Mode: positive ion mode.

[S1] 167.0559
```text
73.0480;4.8%
84.9607;10.3%
93.0369;8.8% [C3H9OS+ (C3H6S lost)]
133.0130;19.9%
151.0247;100.0% [C5H11OS2+ (CH4 lost)]
152.0240;9.5%
167.0534;5.7%
```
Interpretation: Ion formula C6H15OS2+; adduct and structure open. Another ion of the same compound would help confirm this. Observed at 195 s.

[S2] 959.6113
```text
216.0639;4.5% [C5H15NO6P+]
308.2963;4.6% [C20H38NO+]
339.2903;66.5% [C21H39O3+]
340.2937;15.0%
419.2580;5.7%
462.2991;21.3% [C23H45NO6P+]
463.3021;5.2%
480.3091;100.0% [C23H47NO7P+]
481.3129;26.5%
482.3143;4.2%
```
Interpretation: Ion formula C46H93N2O14P2+; adduct and structure open. Class: Glycerophospholipids. Observed at 398 s.

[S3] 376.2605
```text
125.0714;2.3% [C6H9N2O+]
126.0549;1.7% [C6H8NO2+]
208.1451;4.8% [C11H18N3O+]
209.1293;15.3% [C11H17N2O2+]
210.1300;1.9%
218.1294;6.3% [C12H16N3O+]
219.1151;2.0%
274.1924;1.3% [C16H24N3O+]
275.1761;8.8% [C16H23N2O2+]
276.1784;1.5%
292.2026;28.2% [C16H26N3O2+ (C5H8O lost)]
293.1882;14.1% [C16H25N2O3+ (C5H9N lost)]
294.1906;2.6%
302.1870;26.8% [C17H24N3O2+ (C4H10O lost)]
303.1895;5.1%
358.2489;3.1% [C21H32N3O2+ (H2O lost)]
376.2603;100.0% [C21H34N3O3+ (precursor)]
```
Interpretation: Ion formula C21H34N3O3+; adduct and structure open. Observed at 334 s.

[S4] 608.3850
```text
89.0596;48.0% [C4H9O2+]
133.0863;100.0% [C6H13O3+]
134.0870;15.9%
175.0925;10.4%
177.1145;53.0% [C11H15NO+•]
221.1338;15.9% [C17H17+]
265.1670;14.0% [C15H23NO3+•]
591.3521;21.3%
592.3553;10.5%
608.3900;10.9% [C26H58NO14+ (precursor)]
```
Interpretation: Ion formula C26H58NO14+; adduct and structure open. Class: Organooxygen compounds. Observed at 204 s.

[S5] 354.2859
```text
87.0459;15.1%
89.0604;4.9% [C4H9O2+]
101.0968;13.8% [C6H13O+]
103.0760;100.0% [C5H11O2+]
104.0809;5.3%
107.0722;4.0%
119.0704;4.5% [C5H11O3+]
163.1333;14.2% [C8H19O3+]
```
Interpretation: C17H40NO6+; most likely C17H36O6 as [M+NH4]+. No structure assigned. Class: Organooxygen compounds. Observed at 360 s.
Ranked candidates for C17H36O6 [M+NH4]+: CCCCOCCOCCOCOCCOCCOCCCC 0.42; none of these 0.58

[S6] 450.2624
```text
195.0024;13.4%
280.2621;9.8%
285.2395;43.7%
286.2470;11.8%
309.2419;34.7% [C19H33O3+]
310.2507;7.4% [C15H37NO3P+]
325.2347;5.3%
387.1884;16.5%
405.2018;100.0%
406.2076;28.0%
407.2100;5.4%
448.2409;9.8%
```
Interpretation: [M+H]+ of LPE 16:2, C21H40NO7P (rule-based lipid annotation). The chain is known only by its carbons and double bonds. Observed at 351 s.

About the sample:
Source: Leptospira
MS platform: maXis
Medium: minimal medium
Method: C18 LC-MS/MS positive mode, maXis
Strain: Paris
Project: Leptospira-media-test
Keywords: Leptospira media
